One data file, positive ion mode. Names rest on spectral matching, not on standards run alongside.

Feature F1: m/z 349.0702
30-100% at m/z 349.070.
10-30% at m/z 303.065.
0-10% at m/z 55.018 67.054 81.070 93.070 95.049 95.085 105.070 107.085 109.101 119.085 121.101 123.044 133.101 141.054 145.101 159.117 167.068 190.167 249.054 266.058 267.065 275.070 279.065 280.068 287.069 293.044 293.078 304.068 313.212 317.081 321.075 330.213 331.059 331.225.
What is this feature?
Composition C20H13O6+; not identified further. Retention time: 5.0 min.
Assigned peaks: 55.018: C3H3O+ | 249.054: C16H9O3+ | 266.058: C16H10O4+• | 267.065: C16H11O4+ loss of C4H2O2 | 275.070: C18H11O3+ loss of C2H2O3 | 279.065: C17H11O4+ loss of C3H2O2 | 287.069: C19H11O3+ loss of CH2O3 | 293.044: C17H9O5+ loss of C3H4O | 303.065: C19H11O4+ loss of CH2O2 | 321.075: C19H13O5+ loss of CO | 331.059: C20H11O5+ loss of H2O | 349.070: C20H13O6+ (precursor)

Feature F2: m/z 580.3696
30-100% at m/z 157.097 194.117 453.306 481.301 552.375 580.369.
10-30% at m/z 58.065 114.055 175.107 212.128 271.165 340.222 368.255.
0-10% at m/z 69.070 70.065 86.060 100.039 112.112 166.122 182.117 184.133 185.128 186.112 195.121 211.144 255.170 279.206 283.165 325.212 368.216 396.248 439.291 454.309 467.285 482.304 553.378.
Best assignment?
Putatively 3-L-Valinedestruxin B (C29H49N5O7, [M+H]+): CCC(C)C1NC(=O)C2CCCN2C(=O)C(CC(C)C)OC(=O)CCNC(=O)C(C)N(C)C(=O)C(C(C)C)NC1=O Stereochemistry is not determined. (Organic acids and derivatives > Peptidomimetics). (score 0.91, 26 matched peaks). Retention time: 5.2 min.
Assigned peaks: 58.065: C3H8N+ | 70.065: C4H8N+ | 86.060: C4H8NO+ | 114.055: C5H8NO2+ | 157.097: C7H13N2O2+ | 175.107: C7H15N2O3+ | 185.128: C9H17N2O2+ | 194.117: C11H16NO2+ | 212.128: C11H18NO3+ | 255.170: C13H23N2O3+ | 271.165: C13H23N2O4+ | 279.206: C16H27N2O2+ | 283.165: C14H23N2O4+ | 325.212: C17H29N2O4+ | 340.222: C17H30N3O4+ | 368.255: C19H34N3O4+ | 396.248: C20H34N3O5+ | 453.306: C23H41N4O5+ | 481.301: C24H41N4O6+ loss of C5H9NO | 552.375: C28H50N5O6+ loss of CO | 580.369: C29H50N5O7+ (precursor)

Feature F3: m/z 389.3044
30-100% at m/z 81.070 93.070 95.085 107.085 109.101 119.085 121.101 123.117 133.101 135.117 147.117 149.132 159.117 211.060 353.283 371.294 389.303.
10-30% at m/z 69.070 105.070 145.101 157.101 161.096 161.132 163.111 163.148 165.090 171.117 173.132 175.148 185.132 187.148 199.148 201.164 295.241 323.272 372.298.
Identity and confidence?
Composition C25H41O3+; not identified further. Retention time: 5.3 min.
Assigned peaks: 69.070: C5H9+ | 81.070: C6H9+ | 93.070: C7H9+ | 95.085: C7H11+ | 105.070: C8H9+ | 107.085: C8H11+ | 109.101: C8H13+ | 119.085: C9H11+ | 121.101: C9H13+ | 123.117: C9H15+ | 133.101: C10H13+ | 135.117: C10H15+ | 145.101: C11H13+ | 147.117: C11H15+ | 149.132: C11H17+ | 157.101: C12H13+ | 159.117: C12H15+ | 161.096: C11H13O+ | 161.132: C12H17+ | 163.111: C11H15O+ | 163.148: C12H19+ | 165.090: C10H13O2+ | 171.117: C13H15+ | 173.132: C13H17+ | 175.148: C13H19+ | 185.132: C14H17+ | 187.148: C14H19+ | 199.148: C15H19+ | 201.164: C15H21+ | 295.241: C22H31+ loss of C3H10O3 | 323.272: C24H35+ loss of CH6O3 | 353.283: C25H37O+ loss of 2 H2O | 371.294: C25H39O2+ loss of H2O | 389.303: C25H41O3+ (precursor)

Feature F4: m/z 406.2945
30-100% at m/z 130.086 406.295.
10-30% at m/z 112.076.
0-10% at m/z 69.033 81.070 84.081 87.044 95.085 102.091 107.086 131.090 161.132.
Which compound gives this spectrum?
Composition C24H40NO4+; not identified further. Retention time: 5.2 min.
Assigned peaks: 84.081: C5H10N+ | 102.091: C5H12NO+ | 112.076: C6H10NO+ | 130.086: C6H12NO2+ | 406.295: C24H40NO4+ (precursor)

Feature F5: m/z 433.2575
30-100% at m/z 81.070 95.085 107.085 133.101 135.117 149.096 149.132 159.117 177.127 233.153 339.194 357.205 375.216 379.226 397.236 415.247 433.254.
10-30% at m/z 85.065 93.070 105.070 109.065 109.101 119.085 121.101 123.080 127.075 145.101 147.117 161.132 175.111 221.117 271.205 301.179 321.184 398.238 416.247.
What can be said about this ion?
Composition C25H37O6+; not identified further. Retention time: 5.3 min.
Assigned peaks: 81.070: C6H9+ | 85.065: C5H9O+ | 93.070: C7H9+ | 95.085: C7H11+ | 105.070: C8H9+ | 107.085: C8H11+ | 109.065: C7H9O+ | 109.101: C8H13+ | 119.085: C9H11+ | 121.101: C9H13+ | 123.080: C8H11O+ | 127.075: C7H11O2+ | 133.101: C10H13+ | 135.117: C10H15+ | 145.101: C11H13+ | 147.117: C11H15+ | 149.096: C10H13O+ | 149.132: C11H17+ | 159.117: C12H15+ | 161.132: C12H17+ | 175.111: C12H15O+ | 177.127: C12H17O+ | 221.117: C13H17O3+ | 233.153: C15H21O2+ | 271.205: C19H27O+ | 301.179: C19H25O3+ | 321.184: C22H25O2+ | 339.194: C22H27O3+ loss of C3H10O3 | 357.205: C22H29O4+ loss of C3H8O2 | 375.216: C22H31O5+ loss of C3H6O | 379.226: C25H31O3+ loss of 3 H2O | 397.236: C25H33O4+ loss of 2 H2O | 415.247: C25H35O5+ loss of H2O | 433.254: C25H37O6+ (precursor)

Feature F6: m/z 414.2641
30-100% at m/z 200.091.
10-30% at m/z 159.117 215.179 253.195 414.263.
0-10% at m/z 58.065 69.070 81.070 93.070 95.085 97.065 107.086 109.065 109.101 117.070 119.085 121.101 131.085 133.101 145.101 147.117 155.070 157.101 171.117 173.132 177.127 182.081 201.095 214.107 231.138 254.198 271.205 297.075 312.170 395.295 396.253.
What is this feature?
Likely formula C25H35NO4 ([M+H]+, ion C25H36NO4+). Retention time: 4.9 min.
Assigned peaks: 58.065: C3H8N+ | 69.070: C5H9+ | 97.065: C6H9O+ | 117.070: C9H9+ | 159.117: C12H15+ | 173.132: C13H17+ | 182.081: C9H12NO3+ | 200.091: C9H14NO4+ | 215.179: C16H23+ | 231.138: C15H19O2+ | 253.195: C19H25+ | 396.253: C25H34NO3+ loss of H2O | 414.263: C25H36NO4+ (precursor)
Chance of each structure for C25H35NO4 [M+H]+: Phomasetin, CC=CC=CC1C(C)=CC2CC(C)CCC2C1(C)C(O)=C1C(=O)C(CO)N(C)C1=O: 0.08 | Coniosetin, CC=CC=CC1C(C)=CC2CC(C)CCC2C1(C)C(O)=C1C(=O)C(C(C)O)N=C1O: 0.03 | not listed: 0.89

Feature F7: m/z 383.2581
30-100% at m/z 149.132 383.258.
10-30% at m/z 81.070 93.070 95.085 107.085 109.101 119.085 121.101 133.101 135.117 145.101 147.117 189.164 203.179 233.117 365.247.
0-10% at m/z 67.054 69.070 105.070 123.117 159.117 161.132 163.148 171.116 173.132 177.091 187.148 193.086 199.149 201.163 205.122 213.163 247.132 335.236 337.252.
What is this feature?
Composition C25H35O3+; not identified further. Retention time: 5.0 min.
Assigned peaks: 67.054: C5H7+ | 69.070: C5H9+ | 81.070: C6H9+ | 93.070: C7H9+ | 95.085: C7H11+ | 105.070: C8H9+ | 107.085: C8H11+ | 109.101: C8H13+ | 119.085: C9H11+ | 121.101: C9H13+ | 123.117: C9H15+ | 133.101: C10H13+ | 135.117: C10H15+ | 145.101: C11H13+ | 147.117: C11H15+ | 149.132: C11H17+ | 159.117: C12H15+ | 161.132: C12H17+ | 163.148: C12H19+ | 171.116: C13H15+ | 173.132: C13H17+ | 177.091: C11H13O2+ | 187.148: C14H19+ | 189.164: C14H21+ | 193.086: C11H13O3+ | 199.149: C15H19+ | 201.163: C15H21+ | 203.179: C15H23+ | 205.122: C13H17O2+ | 213.163: C16H21+ | 233.117: C14H17O3+ | 247.132: C15H19O3+ | 335.236: C24H31O+ loss of CH4O2 | 337.252: C24H33O+ loss of CH2O2 | 365.247: C25H33O2+ loss of H2O | 383.258: C25H35O3+ (precursor)

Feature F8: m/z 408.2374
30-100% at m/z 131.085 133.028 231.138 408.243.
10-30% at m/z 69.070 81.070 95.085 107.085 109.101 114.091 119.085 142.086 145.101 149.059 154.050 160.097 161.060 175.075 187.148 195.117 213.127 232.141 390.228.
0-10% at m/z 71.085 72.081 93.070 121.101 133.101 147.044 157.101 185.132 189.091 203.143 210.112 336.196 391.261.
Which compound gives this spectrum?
Likely formula C22H33NO6 ([M+H]+, ion C22H34NO6+). Class: Naphthofurans. Retention time: 5.0 min.
Assigned peaks: 69.070: C5H9+ | 71.085: C5H11+ | 72.081: C4H10N+ | 81.070: C6H9+ | 93.070: C7H9+ | 95.085: C7H11+ | 107.085: C8H11+ | 109.101: C8H13+ | 114.091: C6H12NO+ | 119.085: C9H11+ | 121.101: C9H13+ | 131.085: C10H11+ | 133.028: C8H5O2+ | 133.101: C10H13+ | 142.086: C7H12NO2+ | 145.101: C11H13+ | 147.044: C9H7O2+ | 149.059: C9H9O2+ | 154.050: C7H8NO3+ | 157.101: C12H13+ | 160.097: C7H14NO3+ | 161.060: C10H9O2+ | 175.075: C11H11O2+ | 185.132: C14H17+ | 187.148: C14H19+ | 189.091: C12H13O2+ | 195.117: C15H15+ | 203.143: C14H19O+ | 210.112: C11H16NO3+ | 213.127: C15H17O+ | 231.138: C15H19O2+ | 336.196: C22H26NO2+ loss of H8O4 | 390.228: C22H32NO5+ loss of H2O
Chance of each structure for C22H33NO6 [M+H]+: Berkedrimane B, CC(=O)NC(C(=O)OC1CCC(C)(C)C2CC=C3C(=O)OCC3(O)C12C)C(C)C: 0.46 | Minioluteumide D, CC(=O)NC(C(=O)OC1CCC(C)(C)C2CC(O)C3=C(COC3=O)C12C)C(C)C: 0.08 | not listed: 0.46

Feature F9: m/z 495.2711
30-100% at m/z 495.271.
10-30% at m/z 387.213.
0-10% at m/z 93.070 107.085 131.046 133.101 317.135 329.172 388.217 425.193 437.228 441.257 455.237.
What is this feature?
Likely formula C28H40O6 ([M+Na]+, ion C28H40NaO6+). Retention time: 5.2 min.
Assigned peaks: 317.135: C16H22NaO5+ | 387.213: C21H32NaO5+ | 425.193: C23H30NaO6+ loss of C5H10 | 437.228: C25H34NaO5+ loss of C3H6O | 495.271: C28H40NaO6+ (precursor)

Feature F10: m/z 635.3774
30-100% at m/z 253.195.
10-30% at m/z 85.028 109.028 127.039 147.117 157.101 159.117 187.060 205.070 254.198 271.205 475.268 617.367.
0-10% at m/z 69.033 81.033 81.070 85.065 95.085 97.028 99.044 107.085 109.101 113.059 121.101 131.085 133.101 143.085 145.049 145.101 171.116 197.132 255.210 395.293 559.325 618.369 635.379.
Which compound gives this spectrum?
Composition C35H55O10+; not identified further. Class: Steroids and steroid derivatives. Retention time: 5.2 min.
Assigned peaks: 69.033: C4H5O+ | 81.033: C5H5O+ | 81.070: C6H9+ | 85.028: C4H5O2+ | 85.065: C5H9O+ | 97.028: C5H5O2+ | 107.085: C8H11+ | 109.028: C6H5O2+ | 109.101: C8H13+ | 113.059: C6H9O2+ | 121.101: C9H13+ | 127.039: C6H7O3+ | 131.085: C10H11+ | 133.101: C10H13+ | 143.085: C11H11+ | 145.049: C6H9O4+ | 145.101: C11H13+ | 147.117: C11H15+ | 157.101: C12H13+ | 159.117: C12H15+ | 171.116: C13H15+ | 187.060: C8H11O5+ | 197.132: C15H17+ | 205.070: C8H13O6+ | 253.195: C19H25+ | 255.210: C19H27+ | 271.205: C19H27O+ | 395.293: C27H39O2+ | 475.268: C27H39O7+ | 559.325: C32H47O8+ loss of C3H8O2 | 617.367: C35H53O9+ loss of H2O | 635.379: C35H55O10+ (precursor)

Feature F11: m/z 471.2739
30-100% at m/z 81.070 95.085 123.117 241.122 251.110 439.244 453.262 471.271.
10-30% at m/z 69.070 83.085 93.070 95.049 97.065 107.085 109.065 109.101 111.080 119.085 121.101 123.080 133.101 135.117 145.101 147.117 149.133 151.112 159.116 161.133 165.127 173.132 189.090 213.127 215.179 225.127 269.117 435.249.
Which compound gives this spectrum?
Composition C28H39O6+; not identified further. Retention time: 5.2 min.
Assigned peaks: 69.070: C5H9+ | 81.070: C6H9+ | 83.085: C6H11+ | 93.070: C7H9+ | 95.049: C6H7O+ | 95.085: C7H11+ | 97.065: C6H9O+ | 107.085: C8H11+ | 109.065: C7H9O+ | 109.101: C8H13+ | 111.080: C7H11O+ | 119.085: C9H11+ | 121.101: C9H13+ | 123.080: C8H11O+ | 123.117: C9H15+ | 133.101: C10H13+ | 135.117: C10H15+ | 145.101: C11H13+ | 147.117: C11H15+ | 149.133: C11H17+ | 151.112: C10H15O+ | 159.116: C12H15+ | 161.133: C12H17+ | 165.127: C11H17O+ | 173.132: C13H17+ | 189.090: C12H13O2+ | 213.127: C15H17O+ | 215.179: C16H23+ | 225.127: C16H17O+ | 241.122: C16H17O2+ | 269.117: C17H17O3+ | 453.262: C28H37O5+ loss of H2O | 471.271: C28H39O6+ (precursor)

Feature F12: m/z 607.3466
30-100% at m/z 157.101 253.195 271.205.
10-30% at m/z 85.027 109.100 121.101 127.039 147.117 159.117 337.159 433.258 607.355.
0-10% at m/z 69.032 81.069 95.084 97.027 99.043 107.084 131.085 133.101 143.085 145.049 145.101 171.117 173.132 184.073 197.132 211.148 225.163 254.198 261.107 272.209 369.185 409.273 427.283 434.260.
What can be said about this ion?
Likely formula C33H50O10 ([M+H]+, ion C33H51O10+). Class: Steroids and steroid derivatives. Retention time: 5.0 min.
Assigned peaks: 121.101: C9H13+ | 127.039: C6H7O3+ | 131.085: C10H11+ | 133.101: C10H13+ | 143.085: C11H11+ | 145.049: C6H9O4+ | 145.101: C11H13+ | 147.117: C11H15+ | 157.101: C12H13+ | 159.117: C12H15+ | 171.117: C13H15+ | 197.132: C15H17+ | 253.195: C19H25+ | 271.205: C19H27O+ | 409.273: C27H37O3+ | 433.258: C25H37O6+

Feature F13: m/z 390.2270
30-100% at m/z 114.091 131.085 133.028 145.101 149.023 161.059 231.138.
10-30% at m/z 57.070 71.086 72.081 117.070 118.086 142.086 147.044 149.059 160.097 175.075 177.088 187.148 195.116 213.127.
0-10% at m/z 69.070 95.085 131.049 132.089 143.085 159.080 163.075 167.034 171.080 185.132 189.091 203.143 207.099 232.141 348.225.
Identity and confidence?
Composition C22H32NO5+; not identified further. Class: Naphthofurans. Retention time: 5.0 min.
Assigned peaks: 57.070: C4H9+ | 69.070: C5H9+ | 71.086: C5H11+ | 72.081: C4H10N+ | 95.085: C7H11+ | 114.091: C6H12NO+ | 117.070: C9H9+ | 118.086: C5H12NO2+ | 131.049: C9H7O+ | 131.085: C10H11+ | 133.028: C8H5O2+ | 142.086: C7H12NO2+ | 143.085: C11H11+ | 145.101: C11H13+ | 147.044: C9H7O2+ | 149.023: C8H5O3+ | 149.059: C9H9O2+ | 159.080: C11H11O+ | 160.097: C7H14NO3+ | 161.059: C10H9O2+ | 163.075: C10H11O2+ | 167.034: C8H7O4+ | 171.080: C12H11O+ | 175.075: C11H11O2+ | 185.132: C14H17+ | 187.148: C14H19+ | 189.091: C12H13O2+ | 195.116: C15H15+ | 203.143: C14H19O+ | 213.127: C15H17O+ | 231.138: C15H19O2+

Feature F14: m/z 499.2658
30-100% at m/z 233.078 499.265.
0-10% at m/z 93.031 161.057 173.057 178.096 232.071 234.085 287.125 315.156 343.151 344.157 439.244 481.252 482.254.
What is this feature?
Likely formula C27H40O7 ([M+Na]+, ion C27H40NaO7+). Retention time: 5.0 min.
Assigned peaks: 161.057: C8H10NaO2+ | 173.057: C9H10NaO2+ | 233.078: C11H14NaO4+ | 234.085: C11H15NaO4+• | 315.156: C17H24NaO4+ | 343.151: C18H24NaO5+ | 439.244: C25H36NaO5+ loss of C2H4O2 | 499.265: C27H40NaO7+ (precursor)
Chance of each structure for C27H40O7 [M+Na]+: asnovolin I, COC(=O)CCC1(C)C(C(C)(C)O)CCC(C)C12CC1(C)C(C)=C(C(=O)OC)C(=O)C(C)=C1O2: 0.13 | not listed: 0.87

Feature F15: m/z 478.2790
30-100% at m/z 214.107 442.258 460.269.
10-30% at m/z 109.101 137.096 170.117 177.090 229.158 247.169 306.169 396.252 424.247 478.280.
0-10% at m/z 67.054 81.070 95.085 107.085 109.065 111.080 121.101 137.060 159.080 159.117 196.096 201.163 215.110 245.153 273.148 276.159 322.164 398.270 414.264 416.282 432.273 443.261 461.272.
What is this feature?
Composition C26H40NO7+; not identified further. Retention time: 5.3 min.
Assigned peaks: 81.070: C6H9+ | 95.085: C7H11+ | 109.065: C7H9O+ | 109.101: C8H13+ | 111.080: C7H11O+ | 121.101: C9H13+ | 137.060: C8H9O2+ | 137.096: C9H13O+ | 159.080: C11H11O+ | 170.117: C9H16NO2+ | 177.090: C11H13O2+ | 196.096: C10H14NO3+ | 201.163: C15H21+ | 214.107: C10H16NO4+ | 229.158: C16H21O+ | 245.153: C16H21O2+ | 247.169: C16H23O2+ | 273.148: C17H21O3+ | 276.159: C16H22NO3+ | 306.169: C17H24NO4+ | 322.164: C17H24NO5+ | 396.252: C25H34NO3+ loss of CH6O4 | 398.270: C25H36NO3+ loss of CH4O4 | 414.264: C25H36NO4+ loss of CH2O2 + H2O | 424.247: C26H34NO4+ loss of 3 H2O | 442.258: C26H36NO5+ loss of 2 H2O | 460.269: C26H38NO6+ loss of H2O | 478.280: C26H40NO7+ (precursor)

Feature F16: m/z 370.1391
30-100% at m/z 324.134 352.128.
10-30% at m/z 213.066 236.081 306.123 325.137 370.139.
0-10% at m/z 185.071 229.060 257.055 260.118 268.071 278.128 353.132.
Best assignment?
Likely formula C19H19N3O5 ([M+H]+, ion C19H20N3O5+). Retention time: 5.2 min.
Assigned peaks: 185.071: C11H9N2O+ | 213.066: C12H9N2O2+ | 236.081: C14H10N3O+ | 278.128: C17H16N3O+ loss of C2H4O4 | 306.123: C18H16N3O2+ loss of CH2O2 + H2O | 324.134: C18H18N3O3+ loss of CH2O2 | 352.128: C19H18N3O4+ loss of H2O | 370.139: C19H20N3O5+ (precursor)

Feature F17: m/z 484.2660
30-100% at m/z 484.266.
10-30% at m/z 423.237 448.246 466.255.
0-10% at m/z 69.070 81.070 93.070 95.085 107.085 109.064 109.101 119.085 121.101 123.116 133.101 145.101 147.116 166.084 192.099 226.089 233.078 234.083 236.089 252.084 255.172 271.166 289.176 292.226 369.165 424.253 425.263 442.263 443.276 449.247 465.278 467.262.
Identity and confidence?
Likely formula C26H39NO6 ([M+Na]+, ion C26H39NNaO6+). Retention time: 5.1 min.
Assigned peaks: 69.070: C5H9+ | 81.070: C6H9+ | 93.070: C7H9+ | 95.085: C7H11+ | 107.085: C8H11+ | 109.064: C7H9O+ | 109.101: C8H13+ | 119.085: C9H11+ | 121.101: C9H13+ | 123.116: C9H15+ | 133.101: C10H13+ | 145.101: C11H13+ | 147.116: C11H15+ | 166.084: C7H13NNaO2+ | 192.099: C9H15NNaO2+ | 233.078: C11H14NaO4+ | 236.089: C10H15NNaO4+ | 252.084: C10H15NNaO5+ | 255.172: C16H24NaO+ | 271.166: C16H24NaO2+ | 289.176: C16H26NaO3+ | 292.226: C18H30NO2+ | 369.165: C20H26NaO5+ | 423.237: C24H34NNaO4+• | 466.255: C26H37NNaO5+ loss of H2O | 467.262: C26H38NNaO5+• | 484.266: C26H39NNaO6+ (precursor)

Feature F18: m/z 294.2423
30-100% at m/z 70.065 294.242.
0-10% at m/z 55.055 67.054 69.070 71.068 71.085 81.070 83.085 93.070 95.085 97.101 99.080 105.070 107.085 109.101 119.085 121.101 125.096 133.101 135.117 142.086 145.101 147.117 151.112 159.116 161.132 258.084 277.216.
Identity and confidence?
Composition C18H32NO2+; not identified further. Retention time: 5.2 min.
Assigned peaks: 67.054: C5H7+ | 69.070: C5H9+ | 81.070: C6H9+ | 83.085: C6H11+ | 95.085: C7H11+ | 99.080: C6H11O+ | 109.101: C8H13+ | 277.216: C18H29O2+ loss of NH3 | 294.242: C18H32NO2+ (precursor)

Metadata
Species: Alternaria
MS platform: Q Exactive
Sample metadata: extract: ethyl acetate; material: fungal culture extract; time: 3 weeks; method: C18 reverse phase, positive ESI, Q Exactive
Dataset: Chemical and Genetic Fungal Diversity
Keywords: LCMS, ALTERNARIA
